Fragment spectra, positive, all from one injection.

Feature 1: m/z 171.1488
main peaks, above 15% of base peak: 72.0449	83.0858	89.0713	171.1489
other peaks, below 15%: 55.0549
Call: C9H19N2O+; most likely C9H18N2O as [M+H]+. No structure assigned. Confidence 0.91. It comes off at 15.6 min.
Assigned peaks: m/z 55.0549 C4H7+; m/z 72.0449 C3H6NO+ (loss of C6H13N); m/z 83.0858 C6H11+ (loss of C3H8N2O); m/z 89.0713 C3H9N2O+ (loss of C6H10); m/z 171.1489 C9H19N2O+ (precursor)
Possible structures for C9H18N2O [M+H]+ (probability): 3-Cyclohexyl-1,1-dimethylurea, CN(C)C(=O)NC1CCCCC1, p=0.28; something else, p=0.72

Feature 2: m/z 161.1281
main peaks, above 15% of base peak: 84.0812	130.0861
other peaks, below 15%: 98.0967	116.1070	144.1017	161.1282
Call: Putatively N-Methyllysine (C7H16N2O2, [M+H]+): CNCCCCC(N)C(=O)O. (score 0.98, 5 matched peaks). It comes off at 15.7 min.
Assigned peaks: m/z 84.0812 C5H10N+ (loss of C2H7NO2); m/z 98.0967 C6H12N+ (loss of CH5NO2); m/z 116.1070 C6H14NO+ (loss of CH3NO); m/z 130.0861 C6H12NO2+ (loss of CH5N); m/z 144.1017 C7H14NO2+ (loss of NH3); m/z 161.1282 C7H17N2O2+ (precursor)

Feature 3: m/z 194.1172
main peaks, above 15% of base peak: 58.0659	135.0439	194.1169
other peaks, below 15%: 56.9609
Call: C11H16NO2+; most likely C11H15NO2 as [M+H]+. No structure assigned. Confidence 0.93. It comes off at 15.7 min.
Assigned peaks: m/z 58.0659 C3H8N+; m/z 135.0439 C8H7O2+ (loss of C3H9N); m/z 194.1169 C11H16NO2+ (precursor)
Possible structures for C11H15NO2 [M+H]+ (probability): CNC(C)Cc1cccc(C(=O)O)c1 (in silico), p=0.06; 3-[[ethyl(methyl)amino]methyl]benzoic acid, CCN(C)Cc1cccc(C(=O)O)c1, p=0.05; 1,3-Benzodioxolylbutanamine, CCC(N)Cc1ccc2c(c1)OCO2, p=0.05; something else, p=0.84

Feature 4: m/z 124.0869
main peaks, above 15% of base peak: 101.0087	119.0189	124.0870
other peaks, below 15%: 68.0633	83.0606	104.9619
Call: Not annotated. It comes off at 15.8 min.

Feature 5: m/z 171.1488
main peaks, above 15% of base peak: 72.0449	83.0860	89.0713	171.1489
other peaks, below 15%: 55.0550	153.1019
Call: C9H19N2O+; most likely C9H18N2O as [M+H]+. No structure assigned. Confidence 0.90. It comes off at 15.8 min.
Assigned peaks: m/z 55.0550 C4H7+; m/z 72.0449 C3H6NO+ (loss of C6H13N); m/z 83.0860 C6H11+ (loss of C3H8N2O); m/z 89.0713 C3H9N2O+ (loss of C6H10); m/z 171.1489 C9H19N2O+ (precursor)
Possible structures for C9H18N2O [M+H]+ (probability): 3-Cyclohexyl-1,1-dimethylurea, CN(C)C(=O)NC1CCCCC1, p=0.28; something else, p=0.72

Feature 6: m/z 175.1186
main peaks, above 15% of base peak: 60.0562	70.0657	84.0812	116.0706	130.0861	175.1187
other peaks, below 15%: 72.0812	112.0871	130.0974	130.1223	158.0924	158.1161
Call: [M+H]+ of C6H14N4O2: Arginine, NC(N)=NCCCC(N)C(=O)O. Likely class: Carboxylic acids and derivatives. Confidence 0.92. It comes off at 15.8 min.
Assigned peaks: m/z 70.0657 C4H8N+; m/z 84.0812 C5H10N+ (loss of CH5N3O2); m/z 116.0706 C5H10NO2+ (loss of CH5N3); m/z 130.0974 C5H12N3O+ (loss of CH3NO); m/z 158.0924 C6H12N3O2+ (loss of NH3); m/z 175.1187 C6H15N4O2+ (precursor)
Possible structures for C6H14N4O2 [M+H]+ (probability): Arginine, NC(N)=NCCCC(N)C(=O)O, p=0.92; something else, p=0.08

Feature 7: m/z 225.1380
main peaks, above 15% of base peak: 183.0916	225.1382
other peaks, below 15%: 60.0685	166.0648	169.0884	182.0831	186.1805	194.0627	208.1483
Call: The ion is C15H17N2+. Confidence 0.99. It comes off at 15.8 min.
Assigned peaks: m/z 166.0648 C12H8N+ (loss of C3H9N); m/z 169.0884 C12H11N+•; m/z 182.0831 C12H10N2+•; m/z 183.0916 C12H11N2+ (loss of C3H6); m/z 225.1382 C15H17N2+ (precursor)

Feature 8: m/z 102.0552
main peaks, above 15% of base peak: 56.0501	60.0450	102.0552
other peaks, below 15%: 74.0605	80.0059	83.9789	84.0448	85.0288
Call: The ion is C4H8NO2+. Confidence 1.00. It comes off at 15.9 min.
Assigned peaks: m/z 56.0501 C3H6N+ (loss of CH2O2); m/z 60.0450 C2H6NO+ (loss of C2H2O); m/z 74.0605 C3H8NO+ (loss of CO); m/z 84.0448 C4H6NO+ (loss of H2O); m/z 102.0552 C4H8NO2+ (precursor)

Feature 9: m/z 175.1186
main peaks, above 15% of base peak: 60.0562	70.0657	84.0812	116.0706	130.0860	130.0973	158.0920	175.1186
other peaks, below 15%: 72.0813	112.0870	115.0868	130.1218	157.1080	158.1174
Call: Neutral formula C6H14N4O2 ([M+H]+); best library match Arginine, SMILES N=C(N)NCCCC(N)C(=O)O. Stereochemistry is not determined. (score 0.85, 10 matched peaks). It comes off at 16.0 min.
Assigned peaks: m/z 70.0657 C4H8N+; m/z 72.0813 C4H10N+; m/z 112.0870 C5H10N3+ (loss of CH5NO2); m/z 115.0868 C5H11N2O+ (loss of CH4N2O); m/z 116.0706 C5H10NO2+ (loss of CH5N3); m/z 130.0973 C5H12N3O+ (loss of CH3NO); m/z 157.1080 C6H13N4O+ (loss of H2O); m/z 158.0920 C6H12N3O2+ (loss of NH3); m/z 175.1186 C6H15N4O2+ (precursor)

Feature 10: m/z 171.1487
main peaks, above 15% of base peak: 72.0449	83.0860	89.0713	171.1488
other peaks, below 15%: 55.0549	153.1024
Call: C9H19N2O+; most likely C9H18N2O as [M+H]+. No structure assigned. Confidence 0.90. It comes off at 16.0 min.
Assigned peaks: m/z 55.0549 C4H7+; m/z 72.0449 C3H6NO+ (loss of C6H13N); m/z 83.0860 C6H11+ (loss of C3H8N2O); m/z 89.0713 C3H9N2O+ (loss of C6H10); m/z 171.1488 C9H19N2O+ (precursor)
Possible structures for C9H18N2O [M+H]+ (probability): 3-Cyclohexyl-1,1-dimethylurea, CN(C)C(=O)NC1CCCCC1, p=0.28; something else, p=0.72

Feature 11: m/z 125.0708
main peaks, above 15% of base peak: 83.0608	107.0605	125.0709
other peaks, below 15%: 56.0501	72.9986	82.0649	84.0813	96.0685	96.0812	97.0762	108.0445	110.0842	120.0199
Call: C6H9N2O+; most likely C6H8N2O as [M+H]+. No structure assigned. Confidence 0.85. It comes off at 16.0 min.
Assigned peaks: m/z 56.0501 C3H6N+ (loss of C3H3NO); m/z 83.0608 C4H7N2+ (loss of C2H2O); m/z 97.0762 C5H9N2+ (loss of CO); m/z 107.0605 C6H7N2+ (loss of H2O); m/z 125.0709 C6H9N2O+ (precursor)

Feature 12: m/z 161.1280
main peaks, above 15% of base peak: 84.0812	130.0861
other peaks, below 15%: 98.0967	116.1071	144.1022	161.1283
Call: [M+H]+, C7H16N2O2, CNCCCCC(N)C(=O)O, N-Methyllysine [level 2] No standard was run, so an isomer is possible. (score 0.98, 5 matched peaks). It comes off at 16.0 min.
Assigned peaks: m/z 84.0812 C5H10N+ (loss of C2H7NO2); m/z 98.0967 C6H12N+ (loss of CH5NO2); m/z 116.1071 C6H14NO+ (loss of CH3NO); m/z 130.0861 C6H12NO2+ (loss of CH5N); m/z 144.1022 C7H14NO2+ (loss of NH3); m/z 161.1283 C7H17N2O2+ (precursor)

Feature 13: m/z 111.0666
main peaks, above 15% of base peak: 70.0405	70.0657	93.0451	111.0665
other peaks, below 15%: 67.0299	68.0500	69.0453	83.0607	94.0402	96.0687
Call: The ion is C4H7N4+. Confidence 0.99. It comes off at 16.0 min.
Assigned peaks: m/z 69.0453 C3H5N2+ (loss of CH2N2); m/z 111.0665 C4H7N4+ (precursor)

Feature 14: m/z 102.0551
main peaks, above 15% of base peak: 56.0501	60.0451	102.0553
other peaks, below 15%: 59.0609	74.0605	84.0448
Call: The ion is C4H8NO2+. Confidence 0.92. It comes off at 16.1 min.
Assigned peaks: m/z 56.0501 C3H6N+ (loss of CH2O2); m/z 60.0451 C2H6NO+ (loss of C2H2O); m/z 74.0605 C3H8NO+ (loss of CO); m/z 84.0448 C4H6NO+ (loss of H2O); m/z 102.0553 C4H8NO2+ (precursor)

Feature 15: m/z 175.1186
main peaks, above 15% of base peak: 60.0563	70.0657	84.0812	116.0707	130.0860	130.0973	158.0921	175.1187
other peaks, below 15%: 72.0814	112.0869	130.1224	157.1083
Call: [M+H]+ of Arginine (C6H14N4O2); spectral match. N=C(N)NCCCC(N)C(=O)O. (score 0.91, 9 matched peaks). It comes off at 16.2 min.
Assigned peaks: m/z 70.0657 C4H8N+; m/z 72.0814 C4H10N+; m/z 112.0869 C5H10N3+ (loss of CH5NO2); m/z 116.0707 C5H10NO2+ (loss of CH5N3); m/z 130.0973 C5H12N3O+ (loss of CH3NO); m/z 157.1083 C6H13N4O+ (loss of H2O); m/z 158.0921 C6H12N3O2+ (loss of NH3); m/z 175.1187 C6H15N4O2+ (precursor)

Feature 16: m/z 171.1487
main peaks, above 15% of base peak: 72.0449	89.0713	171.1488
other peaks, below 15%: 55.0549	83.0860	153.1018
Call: C9H19N2O+; most likely C9H18N2O as [M+H]+. No structure assigned. Confidence 0.90. It comes off at 16.2 min.
Assigned peaks: m/z 55.0549 C4H7+; m/z 72.0449 C3H6NO+ (loss of C6H13N); m/z 83.0860 C6H11+ (loss of C3H8N2O); m/z 89.0713 C3H9N2O+ (loss of C6H10); m/z 171.1488 C9H19N2O+ (precursor)
Possible structures for C9H18N2O [M+H]+ (probability): 3-Cyclohexyl-1,1-dimethylurea, CN(C)C(=O)NC1CCCCC1, p=0.28; something else, p=0.72

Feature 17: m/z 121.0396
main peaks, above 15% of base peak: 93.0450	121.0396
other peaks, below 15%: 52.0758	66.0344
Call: C6H5N2O+; most likely C6H4N2O as [M+H]+. No structure assigned. Confidence 0.90. It comes off at 16.2 min.
Assigned peaks: m/z 66.0344 C4H4N+ (loss of C2HNO); m/z 93.0450 C5H5N2+ (loss of CO); m/z 121.0396 C6H5N2O+ (precursor)
Possible structures for C6H4N2O [M+H]+ (probability): pyrrolo[1,2-b]pyrazol-4-one, O=C1C=Cn2nccc21, p=0.11; something else, p=0.89

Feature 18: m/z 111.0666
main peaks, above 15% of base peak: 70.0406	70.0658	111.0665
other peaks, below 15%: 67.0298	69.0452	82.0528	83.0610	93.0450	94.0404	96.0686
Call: The ion is C4H7N4+. Confidence 0.99. It comes off at 16.2 min.
Assigned peaks: m/z 69.0452 C3H5N2+ (loss of CH2N2); m/z 111.0665 C4H7N4+ (precursor)

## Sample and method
Source: Homo sapiens
Acquired on: Q-Exactive HF
Study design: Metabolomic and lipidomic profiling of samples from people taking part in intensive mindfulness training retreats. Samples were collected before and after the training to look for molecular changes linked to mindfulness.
Treatment: before mindfulness training (control)
Time: before training
Study: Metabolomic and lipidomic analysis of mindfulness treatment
